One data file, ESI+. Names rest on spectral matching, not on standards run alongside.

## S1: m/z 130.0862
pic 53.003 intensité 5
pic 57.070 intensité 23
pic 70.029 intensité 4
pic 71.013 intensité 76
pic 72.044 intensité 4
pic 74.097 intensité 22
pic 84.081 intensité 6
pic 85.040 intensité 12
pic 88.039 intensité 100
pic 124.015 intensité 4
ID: Ion C6H12NO2+, likely [M+H]+ of C6H11NO2; structure open. Elutes at 25.9 min. CE 53.
Annotated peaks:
- 88.039 = C3H6NO2+ (C3H6 lost)
- 84.081 = C5H10N+ (CH2O2 lost)
- 74.097 = C4H12N+ (C2O2 lost)
- 72.044 = C3H6NO+ (C3H6O lost)
- 71.013 = C3H3O2+ (C3H9N lost)
- 70.029 = C3H4NO+ (C3H8O lost)
- 57.070 = C4H9+ (C2H3NO2 lost)
- 53.003 = C3HO+ (C3H11NO lost)
Candidates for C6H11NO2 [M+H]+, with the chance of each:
- CC(C)NC(=O)C=CO (in silico) 9%
- 3-propoxyprop-2-enamide, CCCOC=CC(N)=O 3%
- 3-hydroxy-N-propylprop-2-enamide, CCCNC(=O)C=CO 3%
- not listed 85%

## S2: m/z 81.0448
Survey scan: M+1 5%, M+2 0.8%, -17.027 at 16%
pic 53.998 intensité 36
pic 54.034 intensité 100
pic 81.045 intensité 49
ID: Ion C4H5N2+, likely [M+H]+ of C4H4N2; structure open. Elutes at 26.0 min. CE 53.
Annotated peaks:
- 81.045 = C4H5N2+ (precursor)
- 54.034 = C3H4N+ (HCN lost)
Candidates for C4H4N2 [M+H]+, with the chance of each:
- Pyrimidine, c1cncnc1 30%
- Pyrazine, c1cnccn1 17%
- Succinonitrile, N#CCCC#N 9%
- Pyridazine, c1ccnnc1 8%
- cyclobut-3-ene-1,2-diimine, N=c1ccc1=N 6%
- not listed 30%

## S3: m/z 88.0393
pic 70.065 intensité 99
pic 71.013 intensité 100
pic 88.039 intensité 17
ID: Ion formula C3H6NO2+; adduct and structure open. Elutes at 26.1 min. CE 53.
Annotated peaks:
- 88.039 = C3H6NO2+ (precursor)
- 71.013 = C3H3O2+ (NH3 lost)

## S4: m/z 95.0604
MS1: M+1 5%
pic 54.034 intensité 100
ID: Ion formula C5H7N2+; adduct and structure open. Elutes at 26.1 min. CE 53.
Annotated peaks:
- 54.034 = C3H4N+ (C2H3N lost)

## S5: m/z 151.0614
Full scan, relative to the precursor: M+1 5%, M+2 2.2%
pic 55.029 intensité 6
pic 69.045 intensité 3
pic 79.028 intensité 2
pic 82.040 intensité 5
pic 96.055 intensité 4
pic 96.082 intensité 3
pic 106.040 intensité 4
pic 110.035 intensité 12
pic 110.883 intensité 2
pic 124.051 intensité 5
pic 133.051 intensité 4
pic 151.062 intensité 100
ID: Ion formula C6H7N4O+; adduct and structure open. Likely class: Imidazopyrimidines. Elutes at 26.2 min. CE 53.
Annotated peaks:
- 151.062 = C6H7N4O+ (precursor)
- 133.051 = C6H5N4+ (H2O lost)
- 124.051 = C5H6N3O+ (HCN lost)
- 110.035 = C4H4N3O+ (C2H3N lost)
- 106.040 = C5H4N3+ (CH3NO lost)
- 96.055 = C4H6N3+ (C2HNO lost)
- 82.040 = C3H4N3+ (C3H3NO lost)
- 79.028 = C4H3N2+ (C2H4N2O lost)
- 69.045 = C3H5N2+ (C3H2N2O lost)
- 55.029 = C2H3N2+ (C4H4N2O lost)

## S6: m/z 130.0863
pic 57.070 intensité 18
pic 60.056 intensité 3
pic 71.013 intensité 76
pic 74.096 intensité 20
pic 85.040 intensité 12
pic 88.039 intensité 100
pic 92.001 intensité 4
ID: Ion C6H12NO2+, likely [M+H]+ of C6H11NO2; structure open. Elutes at 26.3 min. CE 53.
Annotated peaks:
- 88.039 = C3H6NO2+ (C3H6 lost)
- 74.096 = C4H12N+ (C2O2 lost)
- 71.013 = C3H3O2+ (C3H9N lost)
- 57.070 = C4H9+ (C2H3NO2 lost)
Candidates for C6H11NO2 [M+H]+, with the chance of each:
- CC(C)NC(=O)C=CO (in silico) 9%
- 3-propoxyprop-2-enamide, CCCOC=CC(N)=O 3%
- 3-hydroxy-N-propylprop-2-enamide, CCCNC(=O)C=CO 3%
- not listed 85%

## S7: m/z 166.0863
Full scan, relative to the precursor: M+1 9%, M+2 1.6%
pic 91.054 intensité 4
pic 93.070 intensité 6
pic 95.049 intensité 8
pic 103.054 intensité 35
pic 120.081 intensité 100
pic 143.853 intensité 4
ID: Level 2: Phenylalanine | C9H11NO2 | [M+H]+ | NC(Cc1ccccc1)C(=O)O. Belongs to Carboxylic acids and derivatives. Elutes at 26.3 min. CE 53.
Annotated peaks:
- 120.081 = C8H10N+ phenylalanine immonium
- 103.054 = C8H7+ (CH5NO2 lost)
- 95.049 = C6H7O+ (C3H5NO lost)
- 93.070 = C7H9+ (*Cc1ccccc1)
- 91.054 = C7H7+ benzyl/tropylium

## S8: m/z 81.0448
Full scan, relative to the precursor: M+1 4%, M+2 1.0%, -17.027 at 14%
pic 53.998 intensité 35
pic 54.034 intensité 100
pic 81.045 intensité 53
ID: Ion C4H5N2+, likely [M+H]+ of C4H4N2; structure open. Elutes at 26.4 min. CE 53.
Annotated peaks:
- 81.045 = C4H5N2+ (precursor)
- 54.034 = C3H4N+ (HCN lost)
Candidates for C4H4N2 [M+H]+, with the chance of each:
- Pyrimidine, c1cncnc1 30%
- Pyrazine, c1cnccn1 17%
- Succinonitrile, N#CCCC#N 9%
- Pyridazine, c1ccnnc1 8%
- cyclobut-3-ene-1,2-diimine, N=c1ccc1=N 6%
- not listed 30%

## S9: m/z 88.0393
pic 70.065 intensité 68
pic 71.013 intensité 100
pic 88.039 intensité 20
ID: Ion formula C3H6NO2+; adduct and structure open. Elutes at 26.4 min. CE 53.
Annotated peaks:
- 88.039 = C3H6NO2+ (precursor)
- 71.013 = C3H3O2+ (NH3 lost)

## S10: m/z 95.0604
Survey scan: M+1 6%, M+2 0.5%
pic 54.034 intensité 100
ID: Ion formula C5H7N2+; adduct and structure open. Elutes at 26.5 min. CE 53.
Annotated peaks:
- 54.034 = C3H4N+ (C2H3N lost)

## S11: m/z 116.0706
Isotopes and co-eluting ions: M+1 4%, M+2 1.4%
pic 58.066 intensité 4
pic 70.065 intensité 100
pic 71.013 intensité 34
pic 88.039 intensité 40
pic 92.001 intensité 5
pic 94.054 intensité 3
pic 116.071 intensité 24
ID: Ion C5H10NO2+, likely [M+H]+ of C5H9NO2; structure open. Likely class: Carboxylic acids and derivatives. Elutes at 26.5 min. CE 53.
Annotated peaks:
- 116.071 = C5H10NO2+ (precursor)
- 88.039 = C3H6NO2+ (C2H4 lost)
- 71.013 = C3H3O2+ (C2H7N lost)
- 70.065 = C4H8N+ (CH2O2 lost)
Candidates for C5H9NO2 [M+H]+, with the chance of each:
- Proline, O=C(O)C1CCCN1 41%
- not listed 59%

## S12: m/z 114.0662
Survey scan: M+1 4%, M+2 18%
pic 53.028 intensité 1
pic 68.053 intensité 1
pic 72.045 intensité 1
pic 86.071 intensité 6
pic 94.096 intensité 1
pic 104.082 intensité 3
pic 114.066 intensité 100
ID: Ion formula C4H8N3O+; adduct and structure open. Elutes at 26.6 min. CE 53.
Annotated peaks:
- 114.066 = C4H8N3O+ (precursor)
- 86.071 = C3H8N3+ (CO lost)
- 72.045 = C3H6NO+ (CH2N2 lost)
Candidates, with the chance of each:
- Creatinine, Cn1cc(O)nc1N as [M+H]+ 14%
- Creatine, CN(CC(=O)O)C(=N)N as [M+H-H2O]+ 12%
- not listed 74%

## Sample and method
MS platform: Thermo Q Exactive Orbitrap
Study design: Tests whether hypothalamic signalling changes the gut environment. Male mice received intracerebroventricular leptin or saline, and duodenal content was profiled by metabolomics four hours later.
Run type: pooled QC
This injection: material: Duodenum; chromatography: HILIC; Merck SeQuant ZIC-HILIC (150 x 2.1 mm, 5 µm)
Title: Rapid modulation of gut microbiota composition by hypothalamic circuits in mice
